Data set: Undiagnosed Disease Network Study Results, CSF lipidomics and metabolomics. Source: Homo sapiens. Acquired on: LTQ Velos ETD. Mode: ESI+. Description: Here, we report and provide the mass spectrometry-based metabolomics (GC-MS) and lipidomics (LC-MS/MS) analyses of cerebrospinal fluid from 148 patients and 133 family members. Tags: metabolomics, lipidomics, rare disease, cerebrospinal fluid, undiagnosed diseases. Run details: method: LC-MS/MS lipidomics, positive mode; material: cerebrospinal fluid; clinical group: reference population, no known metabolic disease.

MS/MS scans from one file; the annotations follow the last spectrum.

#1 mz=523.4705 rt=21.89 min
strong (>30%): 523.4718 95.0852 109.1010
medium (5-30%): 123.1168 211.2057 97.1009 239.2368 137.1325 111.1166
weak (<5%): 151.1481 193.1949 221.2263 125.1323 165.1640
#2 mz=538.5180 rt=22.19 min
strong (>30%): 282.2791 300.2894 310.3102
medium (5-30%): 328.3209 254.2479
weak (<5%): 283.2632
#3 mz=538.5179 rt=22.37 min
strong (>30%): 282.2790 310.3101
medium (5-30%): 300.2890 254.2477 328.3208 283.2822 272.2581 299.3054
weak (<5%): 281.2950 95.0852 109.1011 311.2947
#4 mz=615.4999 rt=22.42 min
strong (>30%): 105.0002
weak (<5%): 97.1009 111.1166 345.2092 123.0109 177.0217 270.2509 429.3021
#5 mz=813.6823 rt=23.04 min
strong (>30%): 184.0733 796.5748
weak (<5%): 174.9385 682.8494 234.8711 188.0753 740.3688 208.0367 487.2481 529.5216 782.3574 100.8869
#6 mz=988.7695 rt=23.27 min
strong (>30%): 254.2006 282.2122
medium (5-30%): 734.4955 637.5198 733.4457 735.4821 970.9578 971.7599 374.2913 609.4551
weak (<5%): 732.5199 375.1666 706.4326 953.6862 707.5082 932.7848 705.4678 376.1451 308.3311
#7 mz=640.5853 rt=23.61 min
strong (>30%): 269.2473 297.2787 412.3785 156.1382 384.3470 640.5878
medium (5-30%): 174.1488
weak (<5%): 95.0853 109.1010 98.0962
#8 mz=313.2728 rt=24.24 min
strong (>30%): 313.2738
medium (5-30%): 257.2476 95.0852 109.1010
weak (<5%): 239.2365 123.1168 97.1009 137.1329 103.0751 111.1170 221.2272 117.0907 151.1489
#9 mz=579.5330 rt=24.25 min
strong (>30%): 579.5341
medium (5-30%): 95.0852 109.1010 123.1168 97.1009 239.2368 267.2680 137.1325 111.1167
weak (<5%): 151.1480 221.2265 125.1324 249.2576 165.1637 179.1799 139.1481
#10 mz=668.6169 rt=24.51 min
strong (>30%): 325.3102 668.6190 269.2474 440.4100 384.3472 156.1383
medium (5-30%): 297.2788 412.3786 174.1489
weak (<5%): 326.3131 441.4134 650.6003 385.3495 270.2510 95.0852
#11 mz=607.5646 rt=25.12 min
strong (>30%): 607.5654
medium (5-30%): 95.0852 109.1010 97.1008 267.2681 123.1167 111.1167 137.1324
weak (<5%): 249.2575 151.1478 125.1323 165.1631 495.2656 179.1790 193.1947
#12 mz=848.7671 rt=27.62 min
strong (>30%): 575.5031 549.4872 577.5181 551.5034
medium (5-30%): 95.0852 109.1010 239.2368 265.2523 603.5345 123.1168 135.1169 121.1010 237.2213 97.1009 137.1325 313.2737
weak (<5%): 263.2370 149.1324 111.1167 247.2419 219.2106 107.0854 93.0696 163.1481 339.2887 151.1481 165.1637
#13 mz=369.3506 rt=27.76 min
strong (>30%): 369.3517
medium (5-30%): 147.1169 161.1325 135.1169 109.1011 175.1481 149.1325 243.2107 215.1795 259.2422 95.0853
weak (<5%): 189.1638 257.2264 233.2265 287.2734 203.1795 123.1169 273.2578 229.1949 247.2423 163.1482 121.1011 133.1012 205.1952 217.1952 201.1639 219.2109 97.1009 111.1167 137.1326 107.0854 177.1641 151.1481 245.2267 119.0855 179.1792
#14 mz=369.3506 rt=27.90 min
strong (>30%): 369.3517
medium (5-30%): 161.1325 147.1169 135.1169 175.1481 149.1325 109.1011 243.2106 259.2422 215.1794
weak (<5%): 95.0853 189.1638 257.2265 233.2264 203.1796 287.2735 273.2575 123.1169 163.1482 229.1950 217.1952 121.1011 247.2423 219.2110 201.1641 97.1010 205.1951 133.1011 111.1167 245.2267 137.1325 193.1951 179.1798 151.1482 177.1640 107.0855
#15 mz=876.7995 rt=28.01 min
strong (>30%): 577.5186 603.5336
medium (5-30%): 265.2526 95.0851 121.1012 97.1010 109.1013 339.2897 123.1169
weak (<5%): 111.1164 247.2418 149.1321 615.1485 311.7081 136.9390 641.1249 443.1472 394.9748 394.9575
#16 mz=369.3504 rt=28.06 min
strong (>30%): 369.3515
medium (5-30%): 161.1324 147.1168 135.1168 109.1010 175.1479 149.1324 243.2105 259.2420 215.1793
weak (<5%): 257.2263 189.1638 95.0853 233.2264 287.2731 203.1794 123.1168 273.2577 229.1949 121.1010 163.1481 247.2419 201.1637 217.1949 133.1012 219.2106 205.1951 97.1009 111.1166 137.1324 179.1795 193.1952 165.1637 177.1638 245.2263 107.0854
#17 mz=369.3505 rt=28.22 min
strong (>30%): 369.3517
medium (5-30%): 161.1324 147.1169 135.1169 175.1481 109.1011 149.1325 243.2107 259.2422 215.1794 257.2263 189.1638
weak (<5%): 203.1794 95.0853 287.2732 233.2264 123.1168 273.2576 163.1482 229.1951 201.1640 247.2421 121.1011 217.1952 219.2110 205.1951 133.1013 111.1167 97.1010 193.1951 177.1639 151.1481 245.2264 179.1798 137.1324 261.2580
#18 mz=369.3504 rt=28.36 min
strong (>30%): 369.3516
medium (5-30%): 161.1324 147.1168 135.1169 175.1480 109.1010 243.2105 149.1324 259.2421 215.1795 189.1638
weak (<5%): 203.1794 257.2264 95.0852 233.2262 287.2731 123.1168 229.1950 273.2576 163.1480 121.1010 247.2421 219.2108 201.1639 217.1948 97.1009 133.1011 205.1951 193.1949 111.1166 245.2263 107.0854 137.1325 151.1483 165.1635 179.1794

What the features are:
1 (523.4705): Ion formula C33H63O4+; adduct and structure open. Class: Glycerolipids.
Peak assignments: 523.4718 precursor; 239.2368 C16H31O+; 221.2263 C16H29+; 211.2057 C14H27O+; 193.1949 C14H25+; 151.1481 C11H19+; 137.1325 C10H17+; 123.1168 C9H15+; 111.1166 C8H15+; 109.1010 C8H13+; 97.1009 C7H13+; 95.0852 C7H11+
2 (538.5180): Ion formula C34H68NO3+; adduct and structure open.
Peak assignments: 328.3209 C20H42NO2+; 310.3102 C20H40NO+; 300.2894 C18H38NO2+; 282.2791 C18H36NO+; 254.2479 C16H32NO+
3 (538.5179): C34H68NO3+; most likely C34H67NO3 as [M+H]+. No structure assigned.
Ranked candidates for C34H67NO3 [M+H]+: 25% 2-(hexadecanoylamino)ethyl hexadecanoate, CCCCCCCCCCCCCCCC(=O)NCCOC(=O)CCCCCCCCCCCCCCC; 6% N-hexadecanoyl-N-(2-hydroxyethyl)hexadecanamide, CCCCCCCCCCCCCCCC(=O)N(CCO)C(=O)CCCCCCCCCCCCCCC; 69% none of these
Peak assignments: 328.3208 C20H42NO2+; 310.3101 C20H40NO+; 300.2890 C18H38NO2+; 282.2790 C18H36NO+; 272.2581 C16H34NO2+; 254.2477 C16H32NO+
4 (615.4999): C36H71O5S+; most likely C36H70O5S as [M+H]+. No structure assigned. Class: Carboxylic acids and derivatives.
Peak assignments: 105.0002 C3H5O2S+; 97.1009 C7H13+
5 (813.6823): SM 42:2;O2, C47H93N2O6P, [M+H]+; sphingomyelin by its class-specific fragments.
Peak assignments: 184.0733 C5H15NO4P+
6 (988.7695): Unassigned.
7 (640.5853): Tentative composition C39H78NO5+.
Peak assignments: 640.5878 precursor; 412.3785 C25H50NO3+; 384.3470 C23H46NO3+; 297.2787 C19H37O2+; 269.2473 C17H33O2+; 174.1488 C9H20NO2+; 156.1382 C9H18NO+
8 (313.2728): Ion formula C19H37O3+; adduct and structure open.
Peak assignments: 313.2738 precursor; 257.2476 C16H33O2+ (C3H4O lost); 239.2365 C16H31O+ (C3H6O2 lost); 221.2272 C16H29+ (C3H8O3 lost); 151.1489 C11H19+; 137.1329 C10H17+; 123.1168 C9H15+; 117.0907 C6H13O2+; 111.1170 C8H15+; 109.1010 C8H13+; 103.0751 C5H11O2+; 97.1009 C7H13+; 95.0852 C7H11+
9 (579.5330): Ion formula C37H71O4+; adduct and structure open.
Peak assignments: 579.5341 precursor; 267.2680 C18H35O+; 249.2576 C18H33+; 239.2368 C16H31O+; 221.2265 C16H29+; 165.1637 C12H21+; 151.1480 C11H19+; 137.1325 C10H17+; 125.1324 C9H17+; 123.1168 C9H15+; 111.1167 C8H15+; 109.1010 C8H13+; 97.1009 C7H13+; 95.0852 C7H11+
10 (668.6169): C41H82NO5+; most likely C41H81NO5 as [M+H]+. No structure assigned.
Peak assignments: 668.6190 precursor; 440.4100 C27H54NO3+; 412.3786 C25H50NO3+; 384.3472 C23H46NO3+; 325.3102 C21H41O2+; 297.2788 C19H37O2+; 269.2474 C17H33O2+; 174.1489 C9H20NO2+; 156.1383 C9H18NO+
11 (607.5646): Ion formula C39H75O4+; adduct and structure open. Class: Glycerolipids.
Peak assignments: 607.5654 precursor; 267.2681 C18H35O+; 249.2575 C18H33+; 165.1631 C12H21+; 151.1478 C11H19+; 137.1324 C10H17+; 125.1323 C9H17+; 123.1167 C9H15+; 111.1167 C8H15+; 109.1010 C8H13+; 97.1008 C7H13+; 95.0852 C7H11+
12 (848.7671): [M+NH4]+ of TG 50:2, C53H98O6 (rule-based lipid annotation).
Peak assignments: 603.5345 C39H71O4+; 577.5181 C37H69O4+; 575.5031 C37H67O4+; 551.5034 C35H67O4+; 549.4872 C35H65O4+; 313.2737 C19H37O3+; 265.2523 C18H33O+; 263.2370 C18H31O+; 239.2368 C16H31O+; 237.2213 C16H29O+; 149.1324 C11H17+; 137.1325 C10H17+; 135.1169 C10H15+; 123.1168 C9H15+; 121.1010 C9H13+; 111.1167 C8H15+; 109.1010 C8H13+; 97.1009 C7H13+; 95.0852 C7H11+
13 (369.3506): Ion formula C27H45+; adduct and structure open. Class: Steroids and steroid derivatives.
Peak assignments: 369.3517 precursor; 287.2734 C21H35+ (C6H10 lost); 273.2578 C20H33+ (C7H12 lost); 259.2422 C19H31+; 257.2264 C19H29+; 247.2423 C18H31+; 245.2267 C18H29+; 243.2107 C18H27+; 233.2265 C17H29+; 229.1949 C17H25+; 219.2109 C16H27+; 217.1952 C16H25+; 215.1795 C16H23+; 205.1952 C15H25+; 203.1795 C15H23+; 201.1639 C15H21+; 189.1638 C14H21+; 179.1792 C13H23+; 177.1641 C13H21+; 175.1481 C13H19+; 163.1482 C12H19+; 161.1325 C12H17+; 151.1481 C11H19+; 149.1325 C11H17+; 147.1169 C11H15+; 137.1326 C10H17+; 135.1169 C10H15+; 133.1012 C10H13+; 123.1169 C9H15+; 121.1011 C9H13+; 119.0855 C9H11+; 111.1167 C8H15+; 109.1011 C8H13+; 107.0854 C8H11+; 97.1009 C7H13+; 95.0853 C7H11+
14 (369.3506): Ion formula C27H45+; adduct and structure open.
Peak assignments: 369.3517 precursor; 287.2735 C21H35+ (C6H10 lost); 273.2575 C20H33+ (C7H12 lost); 259.2422 C19H31+; 257.2265 C19H29+; 247.2423 C18H31+; 245.2267 C18H29+; 243.2106 C18H27+; 233.2264 C17H29+; 229.1950 C17H25+; 219.2110 C16H27+; 217.1952 C16H25+; 215.1794 C16H23+; 205.1951 C15H25+; 203.1796 C15H23+; 201.1641 C15H21+; 193.1951 C14H25+; 189.1638 C14H21+; 179.1798 C13H23+; 177.1640 C13H21+; 175.1481 C13H19+; 163.1482 C12H19+; 161.1325 C12H17+; 151.1482 C11H19+; 149.1325 C11H17+; 147.1169 C11H15+; 137.1325 C10H17+; 135.1169 C10H15+; 133.1011 C10H13+; 123.1169 C9H15+; 121.1011 C9H13+; 111.1167 C8H15+; 109.1011 C8H13+; 107.0855 C8H11+; 97.1010 C7H13+; 95.0853 C7H11+
15 (876.7995): triacylglycerol; TG 52:2; C55H102O6; [M+NH4]+.
Peak assignments: 603.5336 C39H71O4+; 577.5186 C37H69O4+; 339.2897 C21H39O3+; 265.2526 C18H33O+; 247.2418 C18H31+; 149.1321 C11H17+; 123.1169 C9H15+; 121.1012 C9H13+; 111.1164 C8H15+; 109.1013 C8H13+; 97.1010 C7H13+; 95.0851 C7H11+
16 (369.3504): Ion formula C27H45+; adduct and structure open.
Peak assignments: 369.3515 precursor; 287.2731 C21H35+ (C6H10 lost); 273.2577 C20H33+ (C7H12 lost); 259.2420 C19H31+; 257.2263 C19H29+; 247.2419 C18H31+; 245.2263 C18H29+; 243.2105 C18H27+; 233.2264 C17H29+; 229.1949 C17H25+; 219.2106 C16H27+; 217.1949 C16H25+; 215.1793 C16H23+; 205.1951 C15H25+; 203.1794 C15H23+; 201.1637 C15H21+; 193.1952 C14H25+; 189.1638 C14H21+; 179.1795 C13H23+; 177.1638 C13H21+; 175.1479 C13H19+; 165.1637 C12H21+; 163.1481 C12H19+; 161.1324 C12H17+; 149.1324 C11H17+; 147.1168 C11H15+; 137.1324 C10H17+; 135.1168 C10H15+; 133.1012 C10H13+; 123.1168 C9H15+; 121.1010 C9H13+; 111.1166 C8H15+; 109.1010 C8H13+; 107.0854 C8H11+; 97.1009 C7H13+; 95.0853 C7H11+
17 (369.3505): Ion formula C27H45+; adduct and structure open.
Peak assignments: 369.3517 precursor; 287.2732 C21H35+ (C6H10 lost); 273.2576 C20H33+ (C7H12 lost); 261.2580 C19H33+; 259.2422 C19H31+; 257.2263 C19H29+; 247.2421 C18H31+; 245.2264 C18H29+; 243.2107 C18H27+; 233.2264 C17H29+; 229.1951 C17H25+; 219.2110 C16H27+; 217.1952 C16H25+; 215.1794 C16H23+; 205.1951 C15H25+; 203.1794 C15H23+; 201.1640 C15H21+; 193.1951 C14H25+; 189.1638 C14H21+; 179.1798 C13H23+; 177.1639 C13H21+; 175.1481 C13H19+; 163.1482 C12H19+; 161.1324 C12H17+; 151.1481 C11H19+; 149.1325 C11H17+; 147.1169 C11H15+; 137.1324 C10H17+; 135.1169 C10H15+; 133.1013 C10H13+; 123.1168 C9H15+; 121.1011 C9H13+; 111.1167 C8H15+; 109.1011 C8H13+; 97.1010 C7H13+; 95.0853 C7H11+
18 (369.3504): Ion formula C27H45+; adduct and structure open.
Peak assignments: 369.3516 precursor; 287.2731 C21H35+ (C6H10 lost); 273.2576 C20H33+ (C7H12 lost); 259.2421 C19H31+; 257.2264 C19H29+; 247.2421 C18H31+; 245.2263 C18H29+; 243.2105 C18H27+; 233.2262 C17H29+; 229.1950 C17H25+; 219.2108 C16H27+; 217.1948 C16H25+; 215.1795 C16H23+; 205.1951 C15H25+; 203.1794 C15H23+; 201.1639 C15H21+; 193.1949 C14H25+; 189.1638 C14H21+; 179.1794 C13H23+; 175.1480 C13H19+; 165.1635 C12H21+; 163.1480 C12H19+; 161.1324 C12H17+; 151.1483 C11H19+; 149.1324 C11H17+; 147.1168 C11H15+; 137.1325 C10H17+; 135.1169 C10H15+; 133.1011 C10H13+; 123.1168 C9H15+; 121.1010 C9H13+; 111.1166 C8H15+; 109.1010 C8H13+; 107.0854 C8H11+; 97.1009 C7H13+; 95.0852 C7H11+
